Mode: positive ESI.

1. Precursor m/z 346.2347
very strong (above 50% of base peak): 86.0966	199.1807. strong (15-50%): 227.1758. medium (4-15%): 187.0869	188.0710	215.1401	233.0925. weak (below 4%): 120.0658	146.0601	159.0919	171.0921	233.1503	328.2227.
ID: Likely formula C16H31N3O5 ([M+H]+, ion C16H32N3O5+). Confidence 0.99. It comes off at 1.6 min.
Peaks: 227.1758: C12H23N2O2+ loss of C4H9NO3 | 215.1401: C10H19N2O3+ loss of C6H13NO2 | 199.1807: C11H23N2O+ loss of C5H9NO4 | 188.0710: C11H10NO2+ loss of C5H22N2O3 | 187.0869: C11H11N2O+ loss of C5H21NO4 | 86.0966: C5H12N+

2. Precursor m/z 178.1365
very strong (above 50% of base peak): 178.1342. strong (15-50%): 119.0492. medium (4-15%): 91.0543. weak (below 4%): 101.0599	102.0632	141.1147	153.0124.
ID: No annotation. It comes off at 1.9 min.

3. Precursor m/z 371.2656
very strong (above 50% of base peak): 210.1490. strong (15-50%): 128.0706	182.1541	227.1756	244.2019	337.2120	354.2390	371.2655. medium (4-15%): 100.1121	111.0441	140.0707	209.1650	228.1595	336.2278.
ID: Ion formula C18H35N4O4+; adduct and structure open. Confidence 1.00. It comes off at 1.9 min.
Peaks: 371.2655: C18H35N4O4+ (precursor) | 354.2390: C18H32N3O4+ loss of NH3 | 336.2278: C18H30N3O3+ loss of H2O + NH3 | 244.2019: C12H26N3O2+ loss of C6H9NO2 | 228.1595: C12H22NO3+ loss of C6H13N3O | 227.1756: C12H23N2O2+ loss of C6H12N2O2 | 210.1490: C12H20NO2+ loss of C6H15N3O2 | 209.1650: C12H21N2O+ loss of C6H14N2O3 | 182.1541: C11H20NO+ loss of C7H15N3O3 | 140.0707: C7H10NO2+ | 128.0706: C6H10NO2+ | 111.0441: C6H7O2+ | 100.1121: C6H14N+

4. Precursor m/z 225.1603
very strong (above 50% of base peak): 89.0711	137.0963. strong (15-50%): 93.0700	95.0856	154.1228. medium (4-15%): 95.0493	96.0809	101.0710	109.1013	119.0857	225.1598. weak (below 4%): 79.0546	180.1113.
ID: Ion formula C12H21N2O2+; adduct and structure open. Confidence 0.99. It comes off at 1.9 min.
Peaks: 225.1598: C12H21N2O2+ (precursor) | 154.1228: C9H16NO+ loss of C3H5NO | 137.0963: C9H13O+ loss of C3H8N2O | 119.0857: C9H11+ loss of C3H10N2O2 | 109.1013: C8H13+ loss of C4H8N2O2 | 101.0710: C4H9N2O+ loss of C8H12O | 96.0809: C6H10N+ loss of C6H11NO2 | 95.0856: C7H11+ loss of C5H10N2O2 | 95.0493: C6H7O+ loss of C6H14N2O | 93.0700: C7H9+ loss of C5H12N2O2 | 89.0711: C3H9N2O+ loss of C9H12O

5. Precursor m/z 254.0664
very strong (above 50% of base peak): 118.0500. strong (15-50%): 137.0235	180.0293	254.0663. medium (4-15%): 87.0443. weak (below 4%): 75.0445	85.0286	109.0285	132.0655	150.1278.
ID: Tentative composition C11H12NO6+. Confidence 0.81. It comes off at 1.7 min.
Peaks: 254.0663: C11H12NO6+ (precursor) | 180.0293: C8H6NO4+ loss of C3H6O2 | 137.0235: C7H5O3+ loss of C4H7NO3 | 118.0500: C4H8NO3+ loss of C7H4O3 | 87.0443: C4H7O2+ loss of C7H5NO4

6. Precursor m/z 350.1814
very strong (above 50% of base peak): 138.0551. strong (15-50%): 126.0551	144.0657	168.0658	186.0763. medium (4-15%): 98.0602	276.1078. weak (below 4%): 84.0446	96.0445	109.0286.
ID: Likely formula C15H27NO8 ([M+H]+, ion C15H28NO8+). Confidence 0.99. It comes off at 1.8 min.
Peaks: 276.1078: C11H18NO7+ loss of C4H10O | 186.0763: C8H12NO4+ loss of C7H16O4 | 168.0658: C8H10NO3+ loss of C7H18O5 | 144.0657: C6H10NO3+ | 138.0551: C7H8NO2+ | 126.0551: C6H8NO2+ | 98.0602: C5H8NO+

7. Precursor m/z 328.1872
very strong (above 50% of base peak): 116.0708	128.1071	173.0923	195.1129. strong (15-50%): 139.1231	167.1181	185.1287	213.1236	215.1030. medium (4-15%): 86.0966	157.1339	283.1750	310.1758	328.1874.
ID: Likely formula C15H25N3O5 ([M+H]+, ion C15H26N3O5+). Confidence 0.97. It comes off at 1.5 min.
Peaks: 328.1874: C15H26N3O5+ (precursor) | 310.1758: C15H24N3O4+ loss of H2O | 215.1030: C9H15N2O4+ loss of C6H11NO | 213.1236: C10H17N2O3+ loss of C5H9NO2 | 195.1129: C10H15N2O2+ loss of C5H11NO3 | 185.1287: C9H17N2O2+ loss of C6H9NO3 | 173.0923: C7H13N2O3+ loss of C8H13NO2 | 167.1181: C9H15N2O+ loss of C6H11NO4 | 157.1339: C8H17N2O+ loss of C7H9NO4 | 139.1231: C8H15N2+ loss of C7H11NO5 | 128.1071: C7H14NO+ | 116.0708: C5H10NO2+ | 86.0966: C5H12N+

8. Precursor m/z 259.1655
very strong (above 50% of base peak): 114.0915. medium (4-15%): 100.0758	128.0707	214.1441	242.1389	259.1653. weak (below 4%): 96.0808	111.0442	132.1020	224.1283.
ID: Ion formula C12H23N2O4+; adduct and structure open. Confidence 1.00. It comes off at 1.6 min.
Peaks: 259.1653: C12H23N2O4+ (precursor) | 242.1389: C12H20NO4+ loss of NH3 | 214.1441: C11H20NO3+ loss of CH3NO | 128.0707: C6H10NO2+ loss of C6H13NO2 | 114.0915: C6H12NO+ loss of C6H11NO3 | 100.0758: C5H10NO+ loss of C7H13NO3

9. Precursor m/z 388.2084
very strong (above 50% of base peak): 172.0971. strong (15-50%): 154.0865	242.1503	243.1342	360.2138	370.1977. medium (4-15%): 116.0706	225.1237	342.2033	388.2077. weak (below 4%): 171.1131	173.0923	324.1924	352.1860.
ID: Likely formula C17H29N3O7 ([M+H]+, ion C17H30N3O7+). Confidence 0.87. It comes off at 1.7 min.
Peaks: 388.2077: C17H30N3O7+ (precursor) | 370.1977: C17H28N3O6+ loss of H2O | 360.2138: C16H30N3O6+ loss of CO | 342.2033: C16H28N3O5+ loss of CH2O2 | 243.1342: C11H19N2O4+ loss of C6H11NO3 | 242.1503: C11H20N3O3+ loss of C6H10O4 | 225.1237: C11H17N2O3+ loss of C6H13NO4 | 172.0971: C8H14NO3+ | 154.0865: C8H12NO2+ | 116.0706: C5H10NO2+

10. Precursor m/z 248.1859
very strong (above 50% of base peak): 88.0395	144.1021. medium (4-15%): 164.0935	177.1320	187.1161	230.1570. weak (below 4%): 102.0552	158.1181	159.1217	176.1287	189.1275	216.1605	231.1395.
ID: Likely formula C12H25NO4 ([M+H]+, ion C12H26NO4+). Confidence 0.96. It comes off at 1.8 min.
Peaks: 144.1021: C7H14NO2+ loss of C5H12O2 | 88.0395: C3H6NO2+ loss of C9H20O2

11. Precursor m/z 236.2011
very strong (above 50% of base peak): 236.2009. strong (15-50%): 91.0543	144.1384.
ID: Likely formula C15H25NO ([M+H]+, ion C15H26NO+). Confidence 0.91. It comes off at 1.9 min.
Peaks: 236.2009: C15H26NO+ (precursor) | 144.1384: C8H18NO+ loss of C7H8 | 91.0543: C7H7+ loss of C8H19NO

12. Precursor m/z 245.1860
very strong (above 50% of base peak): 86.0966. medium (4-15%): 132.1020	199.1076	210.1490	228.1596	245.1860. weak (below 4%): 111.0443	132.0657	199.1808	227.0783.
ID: Likely formula C12H24N2O3 ([M+H]+, ion C12H25N2O3+). Confidence 0.95. It comes off at 1.6 min.
Structure candidates for C12H24N2O3 [M+H]+, most likely first: Leucylleucine, CC(C)CC(N)C(=O)NC(CC(C)C)C(=O)O (28%) | H-Leu-Ile-OH, CCC(C)C(NC(=O)C(N)CC(C)C)C(=O)O (4%) | something else (68%)
Peaks: 245.1860: C12H25N2O3+ (precursor) | 228.1596: C12H22NO3+ loss of NH3 | 210.1490: C12H20NO2+ loss of H2O + NH3 | 132.1020: C6H14NO2+ loss of C6H11NO | 86.0966: C5H12N+ loss of C7H13NO3

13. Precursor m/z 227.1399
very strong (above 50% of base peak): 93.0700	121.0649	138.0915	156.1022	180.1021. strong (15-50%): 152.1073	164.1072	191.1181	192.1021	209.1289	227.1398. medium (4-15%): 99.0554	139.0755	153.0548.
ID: Ion formula C11H19N2O3+; adduct and structure open. Confidence 1.00. It comes off at 1.6 min.
Peaks: 227.1398: C11H19N2O3+ (precursor) | 209.1289: C11H17N2O2+ loss of H2O | 192.1021: C11H14NO2+ loss of H2O + NH3 | 191.1181: C11H15N2O+ loss of 2 H2O | 180.1021: C10H14NO2+ loss of CH5NO | 164.1072: C10H14NO+ loss of CH5NO2 | 156.1022: C8H14NO2+ loss of C3H5NO | 153.0548: C8H9O3+ loss of C3H10N2 | 152.1073: C9H14NO+ loss of C2H5NO2 | 139.0755: C8H11O2+ loss of C3H8N2O | 138.0915: C8H12NO+ loss of C3H7NO2 | 121.0649: C8H9O+ loss of C3H10N2O2 | 99.0554: C4H7N2O+ loss of C7H12O2 | 93.0700: C7H9+ loss of C4H10N2O3

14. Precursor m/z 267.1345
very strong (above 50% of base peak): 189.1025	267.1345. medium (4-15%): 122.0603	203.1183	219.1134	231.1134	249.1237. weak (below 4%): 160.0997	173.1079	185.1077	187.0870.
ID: Likely formula C13H18N2O4 ([M+H]+, ion C13H19N2O4+). Likely class: Benzimidazoles. Confidence 0.93. It comes off at 1.6 min.
Structure candidates for C13H18N2O4 [M+H]+, most likely first: Cc1cc2nc(C(O)C(O)C(O)CO)[nH]c2cc1C (in silico) (20%) | something else (80%)
Peaks: 267.1345: C13H19N2O4+ (precursor) | 249.1237: C13H17N2O3+ loss of H2O | 231.1134: C13H15N2O2+ loss of 2 H2O | 219.1134: C12H15N2O2+ loss of CH4O2 | 203.1183: C12H15N2O+ loss of CH2O2 + H2O | 189.1025: C11H13N2O+ loss of C2H6O3 | 187.0870: C11H11N2O+ loss of C2H8O3 | 185.1077: C12H13N2+ loss of CH6O4 | 122.0603: C7H8NO+ loss of C6H11NO3

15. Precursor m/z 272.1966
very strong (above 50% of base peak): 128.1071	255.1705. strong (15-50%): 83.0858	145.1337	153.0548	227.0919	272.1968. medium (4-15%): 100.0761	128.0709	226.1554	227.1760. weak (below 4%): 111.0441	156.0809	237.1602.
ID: Ion formula C13H26N3O3+; adduct and structure open. Confidence 0.96. It comes off at 1.7 min.
Peaks: 272.1968: C13H26N3O3+ (precursor) | 255.1705: C13H23N2O3+ loss of NH3 | 227.1760: C12H23N2O2+ loss of CH3NO | 226.1554: C11H20N3O2+ loss of C2H6O | 145.1337: C7H17N2O+ loss of C6H9NO2 | 128.1071: C7H14NO+ loss of C6H12N2O2 | 128.0709: C6H10NO2+ loss of C7H16N2O | 100.0761: C5H10NO+ loss of C8H16N2O2 | 83.0858: C6H11+ loss of C7H15N3O3

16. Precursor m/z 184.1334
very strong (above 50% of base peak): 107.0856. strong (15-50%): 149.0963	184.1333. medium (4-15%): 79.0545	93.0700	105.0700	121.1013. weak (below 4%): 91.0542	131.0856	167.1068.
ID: Ion formula C10H18NO2+; adduct and structure open. Likely class: Carboxylic acids and derivatives. Confidence 1.00. It comes off at 1.8 min.
Peaks: 184.1333: C10H18NO2+ (precursor) | 149.0963: C10H13O+ loss of H2O + NH3 | 121.1013: C9H13+ loss of CH5NO2 | 107.0856: C8H11+ loss of C2H7NO2 | 105.0700: C8H9+ loss of C2H9NO2 | 93.0700: C7H9+ loss of C3H9NO2 | 79.0545: C6H7+ loss of C4H11NO2

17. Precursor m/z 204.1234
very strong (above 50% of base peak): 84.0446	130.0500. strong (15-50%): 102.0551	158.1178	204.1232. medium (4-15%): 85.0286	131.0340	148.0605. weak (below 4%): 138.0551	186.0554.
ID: Ion formula C9H18NO4+; adduct and structure open. Likely class: Carboxylic acids and derivatives. Confidence 1.00. It comes off at 1.6 min.
Peaks: 204.1232: C9H18NO4+ (precursor) | 158.1178: C8H16NO2+ loss of CH2O2 | 148.0605: C5H10NO4+ loss of C4H8 | 131.0340: C5H7O4+ loss of C4H11N | 130.0500: C5H8NO3+ loss of C4H10O | 102.0551: C4H8NO2+ loss of C5H10O2 | 85.0286: C4H5O2+ loss of C5H13NO2 | 84.0446: C4H6NO+ loss of C5H12O3

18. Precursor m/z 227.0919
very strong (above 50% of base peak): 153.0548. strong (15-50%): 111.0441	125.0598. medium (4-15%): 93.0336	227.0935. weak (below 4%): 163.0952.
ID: Likely formula C11H14O5 ([M+H]+, ion C11H15O5+). Confidence 0.99. It comes off at 1.9 min.
Structure candidates for C11H14O5 [M+H]+, most likely first: 2-(4-hydroxy-3-methoxyphenyl)-1,3-dioxan-5-ol, COc1cc(C2OCC(O)CO2)ccc1O (13%) | something else (87%)
Peaks: 227.0935: C11H15O5+ (precursor) | 153.0548: C8H9O3+ loss of C3H6O2 | 125.0598: C7H9O2+ loss of C4H6O3 | 111.0441: C6H7O2+ loss of C5H8O3 | 93.0336: C6H5O+ loss of C5H10O4

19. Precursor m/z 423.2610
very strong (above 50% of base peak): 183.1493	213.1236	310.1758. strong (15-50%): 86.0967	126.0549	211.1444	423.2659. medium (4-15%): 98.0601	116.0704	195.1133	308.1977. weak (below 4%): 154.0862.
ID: Likely formula C21H34N4O5 ([M+H]+, ion C21H35N4O5+). Confidence 1.00. It comes off at 1.6 min.
Structure candidates for C21H34N4O5 [M+H]+, most likely first: CC(C)CC(N)C(=O)N1CCCC1C(=O)N1CCCC1C(=O)N1CCCC1C(=O)O (in silico) (12%) | CCC(C)C(N)C(=O)N1CCCC1C(=O)N1CCCC1C(=O)N1CCCC1C(=O)O (in silico) (9%) | something else (79%)
Peaks: 310.1758: C15H24N3O4+ loss of C6H11NO | 308.1977: C16H26N3O3+ loss of C5H9NO2 | 213.1236: C10H17N2O3+ | 211.1444: C11H19N2O2+ | 195.1133: C10H15N2O2+ | 183.1493: C10H19N2O+ | 126.0549: C6H8NO2+ | 116.0704: C5H10NO2+ | 98.0601: C5H8NO+ | 86.0967: C5H12N+

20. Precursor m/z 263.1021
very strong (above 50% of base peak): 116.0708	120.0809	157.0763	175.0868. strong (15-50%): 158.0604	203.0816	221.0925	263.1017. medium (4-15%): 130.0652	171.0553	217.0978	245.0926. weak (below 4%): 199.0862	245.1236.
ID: Ion formula C13H15N2O4+; adduct and structure open. Confidence 0.92. It comes off at 1.8 min.
Structure candidates for C13H14N2O4 [M+H]+, most likely first: CC(=O)N1C(C(=O)O)CC2(O)c3ccccc3NC12 (16%) | something else (84%)
Peaks: 263.1017: C13H15N2O4+ (precursor) | 245.0926: C13H13N2O3+ loss of H2O | 221.0925: C11H13N2O3+ loss of C2H2O | 217.0978: C12H13N2O2+ loss of CH2O2 | 203.0816: C11H11N2O2+ loss of C2H4O2 | 175.0868: C10H11N2O+ loss of C3H4O3 | 171.0553: C10H7N2O+ loss of C3H8O3 | 158.0604: C10H8NO+ loss of C3H7NO3 | 157.0763: C10H9N2+ loss of C3H6O4 | 130.0652: C9H8N+ loss of C4H7NO4 | 120.0809: C8H10N+ loss of C5H5NO4 | 116.0708: C5H10NO2+ loss of C8H5NO2

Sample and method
Sample origin: Amycolatopsis
Acquired on: Q-Exactive
Preparation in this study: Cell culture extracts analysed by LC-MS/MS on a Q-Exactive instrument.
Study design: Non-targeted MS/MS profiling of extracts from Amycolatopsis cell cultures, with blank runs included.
Method: Q-Exactive LC-MS/MS
Material: cell culture extract
Data set: Amycolatopsis Extracts
Repository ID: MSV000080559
